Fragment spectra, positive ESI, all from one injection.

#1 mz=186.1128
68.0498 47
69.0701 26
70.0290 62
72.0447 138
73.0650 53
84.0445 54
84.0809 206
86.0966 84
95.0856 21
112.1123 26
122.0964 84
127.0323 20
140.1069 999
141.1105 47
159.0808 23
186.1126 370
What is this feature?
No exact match. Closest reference: 2-methyl-2-(piperidin-1-yl)propanoic acid, CC(C)(C(=O)O)N1CCCCC1 ([M+H]+ 172.1332), shifted by +13.9793 (+O -H2). Formula C9H15NO3, [M+H]+. The link is tentative. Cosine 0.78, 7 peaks. Eluted at 2.5 min.
Peak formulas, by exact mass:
69.0701: C5H9+ loss of C4H7NO3
70.0290: C3H4NO+ loss of C6H12O2
72.0447: C3H6NO+ loss of C6H10O2
84.0445: C4H6NO+ loss of C5H10O2
84.0809: C5H10N+ loss of C4H6O3
86.0966: C5H12N+ loss of C4H4O3
140.1069: C8H14NO+ loss of CH2O2
186.1126: precursor

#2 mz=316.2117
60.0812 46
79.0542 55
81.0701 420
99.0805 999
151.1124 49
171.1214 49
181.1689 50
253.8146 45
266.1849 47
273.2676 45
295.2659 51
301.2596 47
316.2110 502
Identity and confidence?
Composition C16H30NO5+; not identified further. (p = 0.99). Eluted at 2.8 min.
Peak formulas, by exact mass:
60.0812: C3H10N+
79.0542: C6H7+
81.0701: C6H9+
99.0805: C6H11O+
151.1124: C10H15O+ loss of C6H15NO4
316.2110: precursor

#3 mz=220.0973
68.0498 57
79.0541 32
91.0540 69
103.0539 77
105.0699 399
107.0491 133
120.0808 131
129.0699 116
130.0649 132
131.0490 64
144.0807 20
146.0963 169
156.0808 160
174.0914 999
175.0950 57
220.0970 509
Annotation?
Composition C12H14NO3+; not identified further. (p = 0.99). Eluted at 2.9 min.
Peak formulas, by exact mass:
68.0498: C4H6N+ loss of C8H8O3
91.0540: C7H7+ loss of C5H7NO3
103.0539: C8H7+ loss of C4H7NO3
105.0699: C8H9+ loss of C4H5NO3
107.0491: C7H7O+ loss of C5H7NO2
120.0808: C8H10N+ loss of C4H4O3
129.0699: C10H9+ loss of C2H5NO3
130.0649: C9H8N+ loss of C3H6O3
131.0490: C9H7O+ loss of C3H7NO2
146.0963: C10H12N+ loss of C2H2O3
156.0808: C11H10N+ loss of CH2O2 + H2O
174.0914: C11H12NO+ loss of CH2O2
220.0970: precursor

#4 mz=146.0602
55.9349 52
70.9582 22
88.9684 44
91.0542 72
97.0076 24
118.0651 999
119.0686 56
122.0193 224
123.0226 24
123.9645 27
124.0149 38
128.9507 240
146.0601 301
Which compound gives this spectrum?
Composition C9H8NO+; not identified further. Class: Indoles and derivatives. (p = 1.00). Eluted at 3.0 min.
Peak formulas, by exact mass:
91.0542: C7H7+ loss of C2HNO
118.0651: C8H8N+ loss of CO
146.0601: precursor

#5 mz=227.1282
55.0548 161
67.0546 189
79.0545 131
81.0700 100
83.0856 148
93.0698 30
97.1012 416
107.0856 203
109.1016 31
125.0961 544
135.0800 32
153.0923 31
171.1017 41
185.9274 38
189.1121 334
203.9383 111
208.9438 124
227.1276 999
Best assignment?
Composition C12H19O4+; not identified further. (p = 0.99). Eluted at 3.0 min.
Peak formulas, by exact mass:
55.0548: C4H7+ loss of C8H12O4
67.0546: C5H7+ loss of C7H12O4
79.0545: C6H7+ loss of C6H12O4
81.0700: C6H9+ loss of C6H10O4
83.0856: C6H11+ loss of C6H8O4
93.0698: C7H9+ loss of C5H10O4
97.1012: C7H13+ loss of C5H6O4
107.0856: C8H11+ loss of C4H8O4
109.1016: C8H13+ loss of C4H6O4
125.0961: C8H13O+ loss of C4H6O3
135.0800: C9H11O+ loss of C3H8O3
171.1017: C9H15O3+ loss of C3H4O
189.1121: C9H17O4+ loss of C3H2
227.1276: precursor

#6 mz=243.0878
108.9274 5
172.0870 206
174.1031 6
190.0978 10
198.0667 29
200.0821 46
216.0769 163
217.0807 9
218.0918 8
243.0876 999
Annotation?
Neutral formula C12H10N4O2 ([M+H]+); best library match lumichrome, SMILES Cc1cc2nc3[nH]c(=O)[nH]c(=O)c3nc2cc1C. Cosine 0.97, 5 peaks. Eluted at 3.2 min.
Peak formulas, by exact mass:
172.0870: C10H10N3+ loss of C2HNO2
198.0667: C11H8N3O+ loss of CH3NO
200.0821: C11H10N3O+ loss of HNCO
216.0769: C11H10N3O2+ loss of HCN
243.0876: precursor

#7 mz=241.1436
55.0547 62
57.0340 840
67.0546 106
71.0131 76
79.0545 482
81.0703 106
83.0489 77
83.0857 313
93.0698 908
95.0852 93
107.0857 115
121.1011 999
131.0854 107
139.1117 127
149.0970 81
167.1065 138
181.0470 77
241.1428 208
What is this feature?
Composition C13H21O4+; not identified further. (p = 0.99). Eluted at 3.4 min.
Peak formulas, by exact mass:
55.0547: C4H7+ loss of C9H14O4
57.0340: C3H5O+ loss of C10H16O3
67.0546: C5H7+ loss of C8H14O4
71.0131: C3H3O2+ loss of C10H18O2
79.0545: C6H7+ loss of C7H14O4
81.0703: C6H9+ loss of C7H12O4
83.0489: C5H7O+ loss of C8H14O3
83.0857: C6H11+ loss of C7H10O4
93.0698: C7H9+ loss of C6H12O4
95.0852: C7H11+ loss of C6H10O4
107.0857: C8H11+ loss of C5H10O4
121.1011: C9H13+ loss of C4H8O4
131.0854: C10H11+ loss of C3H10O4
139.1117: C9H15O+ loss of C4H6O3
149.0970: C10H13O+ loss of C3H8O3
167.1065: C10H15O2+ loss of C3H6O2
241.1428: precursor

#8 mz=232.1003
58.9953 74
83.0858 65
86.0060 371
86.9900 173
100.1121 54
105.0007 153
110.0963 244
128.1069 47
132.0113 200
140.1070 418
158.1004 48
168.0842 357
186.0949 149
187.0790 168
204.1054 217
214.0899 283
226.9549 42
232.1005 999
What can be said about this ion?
Tentative composition C10H18NO3S+. (p = 0.66). Eluted at 3.5 min.
Peak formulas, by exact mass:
58.9953: C2H3S+ loss of C8H15NO3
83.0858: C6H11+ loss of C4H7NO3S
86.0060: C3H4NS+ loss of C7H14O3
86.9900: C3H3OS+ loss of C7H15NO2
100.1121: C6H14N+ loss of C4H4O3S
105.0007: C3H5O2S+ loss of C7H13NO
110.0963: C7H12N+ loss of C3H6O3S
128.1069: C7H14NO+ loss of C3H4O2S
132.0113: C4H6NO2S+ loss of C6H12O
140.1070: C8H14NO+ loss of C2H4O2S
158.1004: C8H16NS+ loss of C2H2O3
168.0842: C9H14NS+ loss of CH2O2 + H2O
186.0949: C9H16NOS+ loss of CH2O2
187.0790: C9H15O2S+ loss of CH3NO
204.1054: C9H18NO2S+ loss of CO
214.0899: C10H16NO2S+ loss of H2O
232.1005: precursor
Structure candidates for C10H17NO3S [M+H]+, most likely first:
CCCCCC(=O)C1NC(C(=O)O)CS1 (in silico): 0.17
other: 0.83

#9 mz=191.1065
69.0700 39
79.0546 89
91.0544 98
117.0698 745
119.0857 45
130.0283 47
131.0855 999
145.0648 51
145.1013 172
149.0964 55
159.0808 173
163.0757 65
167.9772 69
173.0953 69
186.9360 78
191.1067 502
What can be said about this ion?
Composition C12H15O2+; not identified further. (p = 1.00). Eluted at 3.6 min.
Peak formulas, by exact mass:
79.0546: C6H7+ loss of C6H8O2
91.0544: C7H7+ loss of C5H8O2
117.0698: C9H9+ loss of C3H6O2
119.0857: C9H11+ loss of C3H4O2
131.0855: C10H11+ loss of C2H4O2
145.0648: C10H9O+ loss of C2H6O
145.1013: C11H13+ loss of CH2O2
149.0964: C10H13O+ loss of C2H2O
159.0808: C11H11O+ loss of CH4O
163.0757: C10H11O2+ loss of C2H4
173.0953: C12H13O+ loss of H2O
191.1067: precursor

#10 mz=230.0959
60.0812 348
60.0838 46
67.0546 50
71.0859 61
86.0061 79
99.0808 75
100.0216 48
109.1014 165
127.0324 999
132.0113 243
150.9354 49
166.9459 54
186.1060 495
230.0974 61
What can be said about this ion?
Composition C9H16N3O2S+; not identified further. Class: Carboxylic acids and derivatives. (p = 1.00). Eluted at 3.7 min.
Peak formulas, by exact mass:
60.0812: C3H10N+ loss of C6H6N2O2S
67.0546: C5H7+ loss of C4H9N3O2S
71.0859: C5H11+ loss of C4H5N3O2S
86.0061: C3H4NS+ loss of C6H12N2O2
99.0808: C6H11O+ loss of C3H5N3OS
100.0216: C4H6NS+ loss of C5H10N2O2
109.1014: C8H13+ loss of CH3N3O2S
127.0324: C5H7N2S+ loss of C4H9NO2
132.0113: C4H6NO2S+ loss of C5H10N2
186.1060: C8H16N3S+ loss of CO2
230.0974: precursor

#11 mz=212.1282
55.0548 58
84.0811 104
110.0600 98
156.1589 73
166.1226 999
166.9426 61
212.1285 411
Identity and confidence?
Ion C11H18NO3+, likely [M+H]+ of C11H17NO3; structure open. (p = 0.78). Eluted at 3.8 min.
Peak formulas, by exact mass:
55.0548: C4H7+ loss of C7H11NO3
84.0811: C5H10N+ loss of C6H8O3
110.0600: C6H8NO+ loss of C5H10O2
166.1226: C10H16NO+ loss of CH2O2
212.1285: precursor

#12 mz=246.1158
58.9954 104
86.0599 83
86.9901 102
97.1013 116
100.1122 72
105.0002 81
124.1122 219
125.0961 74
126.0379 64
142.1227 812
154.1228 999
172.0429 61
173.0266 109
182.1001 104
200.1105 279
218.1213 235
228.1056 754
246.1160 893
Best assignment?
Composition C11H20NO3S+; not identified further. Class: Carboxylic acids and derivatives. (p = 0.98). Eluted at 3.8 min.
Peak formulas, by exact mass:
58.9954: C2H3S+ loss of C9H17NO3
86.0599: C4H8NO+ loss of C7H12O2S
86.9901: C3H3OS+ loss of C8H17NO2
97.1013: C7H13+ loss of C4H7NO3S
100.1122: C6H14N+ loss of C5H6O3S
105.0002: C3H5O2S+ loss of C8H15NO
124.1122: C8H14N+ loss of C3H6O3S
125.0961: C8H13O+ loss of C3H7NO2S
126.0379: C6H8NS+ loss of C5H12O3
142.1227: C8H16NO+ loss of C3H4O2S
154.1228: C9H16NO+ loss of C2H4O2S
172.0429: C7H10NO2S+ loss of C4H10O
173.0266: C7H9O3S+ loss of C4H11N
182.1001: C10H16NS+ loss of CH2O2 + H2O
200.1105: C10H18NOS+ loss of CH2O2
218.1213: C10H20NO2S+ loss of CO
228.1056: C11H18NO2S+ loss of H2O
246.1160: precursor

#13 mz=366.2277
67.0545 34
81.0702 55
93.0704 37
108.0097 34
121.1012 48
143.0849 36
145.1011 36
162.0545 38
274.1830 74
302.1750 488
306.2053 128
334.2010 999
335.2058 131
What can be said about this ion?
Ion C20H32NO5+, likely [M+H]+ of C20H31NO5; structure open. (p = 0.94). Eluted at 3.8 min.
Peak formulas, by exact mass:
81.0702: C6H9+
121.1012: C9H13+
302.1750: C18H24NO3+ loss of C2H8O2
306.2053: C18H28NO3+ loss of C2H4O2
334.2010: C19H28NO4+ loss of CH4O

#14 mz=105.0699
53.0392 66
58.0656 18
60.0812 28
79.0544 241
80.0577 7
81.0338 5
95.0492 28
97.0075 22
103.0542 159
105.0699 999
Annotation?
Composition C8H9+; not identified further. (p = 1.00). Eluted at 3.9 min.
Peak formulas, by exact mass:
53.0392: C4H5+ loss of C4H4
79.0544: C6H7+ loss of C2H2
105.0699: precursor

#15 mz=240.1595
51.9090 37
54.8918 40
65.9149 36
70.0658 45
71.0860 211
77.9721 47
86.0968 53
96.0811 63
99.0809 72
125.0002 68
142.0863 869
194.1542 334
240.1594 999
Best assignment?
Ion C13H22NO3+, likely [M+H]+ of C13H21NO3; structure open. Class: Carboxylic acids and derivatives. (p = 0.72). Eluted at 4.0 min.
Peak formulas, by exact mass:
70.0658: C4H8N+ loss of C9H14O3
71.0860: C5H11+ loss of C8H11NO3
86.0968: C5H12N+ loss of C8H10O3
96.0811: C6H10N+ loss of C7H12O3
99.0809: C6H11O+ loss of C7H11NO2
142.0863: C7H12NO2+ loss of C6H10O
194.1542: C12H20NO+ loss of CH2O2
240.1594: precursor

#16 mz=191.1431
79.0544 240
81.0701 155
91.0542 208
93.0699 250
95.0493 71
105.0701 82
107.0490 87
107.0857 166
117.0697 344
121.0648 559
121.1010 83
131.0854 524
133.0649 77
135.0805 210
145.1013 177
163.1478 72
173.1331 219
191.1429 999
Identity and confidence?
Composition C13H19O+; not identified further. (p = 1.00). Eluted at 4.0 min.
Peak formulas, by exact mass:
79.0544: C6H7+ loss of C7H12O
81.0701: C6H9+ loss of C7H10O
91.0542: C7H7+ loss of C6H12O
93.0699: C7H9+ loss of C6H10O
95.0493: C6H7O+ loss of C7H12
105.0701: C8H9+ loss of C5H10O
107.0490: C7H7O+ loss of C6H12
107.0857: C8H11+ loss of C5H8O
117.0697: C9H9+ loss of C4H10O
121.0648: C8H9O+ loss of C5H10
121.1010: C9H13+ loss of C4H6O
131.0854: C10H11+ loss of C3H8O
133.0649: C9H9O+ loss of C4H10
135.0805: C9H11O+ loss of C4H8
145.1013: C11H13+ loss of C2H6O
163.1478: C12H19+ loss of CO
173.1331: C13H17+ loss of H2O
191.1429: precursor

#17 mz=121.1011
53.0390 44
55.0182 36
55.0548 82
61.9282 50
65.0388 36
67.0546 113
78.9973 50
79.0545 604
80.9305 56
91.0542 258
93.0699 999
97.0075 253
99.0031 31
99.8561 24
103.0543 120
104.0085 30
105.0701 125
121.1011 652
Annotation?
Composition C9H13+; not identified further. (p = 1.00). Eluted at 4.1 min.
Peak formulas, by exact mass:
53.0390: C4H5+ loss of C5H8
55.0548: C4H7+ loss of C5H6
67.0546: C5H7+ loss of C4H6
79.0545: C6H7+ loss of C3H6
91.0542: C7H7+ loss of C2H6
93.0699: C7H9+ loss of C2H4
105.0701: C8H9+ loss of CH4
121.1011: precursor

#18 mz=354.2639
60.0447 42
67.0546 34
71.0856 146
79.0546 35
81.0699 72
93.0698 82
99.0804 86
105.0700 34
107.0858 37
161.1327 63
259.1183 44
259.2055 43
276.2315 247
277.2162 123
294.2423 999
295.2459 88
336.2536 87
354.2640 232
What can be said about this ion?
Composition C20H36NO4+; not identified further. (p = 1.00). Eluted at 4.1 min.
Peak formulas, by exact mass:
60.0447: C2H6NO+
71.0856: C5H11+
81.0699: C6H9+
93.0698: C7H9+
99.0804: C6H11O+
161.1327: C12H17+ loss of C8H19NO4
259.2055: C18H27O+ loss of C2H9NO3
276.2315: C18H30NO+ loss of C2H6O3
277.2162: C18H29O2+ loss of C2H7NO2
294.2423: C18H32NO2+ loss of C2H4O2
336.2536: C20H34NO3+ loss of H2O
354.2640: precursor

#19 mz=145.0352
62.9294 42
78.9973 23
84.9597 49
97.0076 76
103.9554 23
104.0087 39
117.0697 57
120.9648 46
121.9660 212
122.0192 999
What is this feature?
No confident match or formula. Eluted at 4.2 min.

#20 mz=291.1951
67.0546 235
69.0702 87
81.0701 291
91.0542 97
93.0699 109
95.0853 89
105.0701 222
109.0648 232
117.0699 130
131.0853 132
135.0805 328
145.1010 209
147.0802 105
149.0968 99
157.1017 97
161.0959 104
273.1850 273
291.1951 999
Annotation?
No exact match. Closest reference: FA 18:3;O2 ([M+H-H2O]+ 293.2111), shifted by -2.0157 (-H2). Ion formula C18H27O3+. The link is tentative. Eluted at 4.5 min.
Peak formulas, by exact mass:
67.0546: C5H7+
69.0702: C5H9+
81.0701: C6H9+
91.0542: C7H7+
93.0699: C7H9+ loss of C11H18O3
95.0853: C7H11+ loss of C11H16O3
105.0701: C8H9+ loss of C10H18O3
109.0648: C7H9O+ loss of C11H18O2
117.0699: C9H9+ loss of C9H18O3
131.0853: C10H11+ loss of C8H16O3
135.0805: C9H11O+ loss of C9H16O2
145.1010: C11H13+ loss of C7H14O3
147.0802: C10H11O+ loss of C8H16O2
149.0968: C10H13O+ loss of C8H14O2
157.1017: C12H13+ loss of C6H14O3
161.0959: C11H13O+ loss of C7H14O2
273.1850: C18H25O2+ loss of H2O
291.1951: precursor

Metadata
Source: Mus musculus
MS platform: Q Exactive
Study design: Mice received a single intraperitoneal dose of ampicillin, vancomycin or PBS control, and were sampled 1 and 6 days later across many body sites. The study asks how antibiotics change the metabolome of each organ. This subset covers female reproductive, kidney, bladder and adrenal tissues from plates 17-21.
Material: kidney
Extract: methanol-water (1:1)
Sex: female
Method: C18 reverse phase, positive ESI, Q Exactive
Study: ABX 3D Mouse Plates 17-21
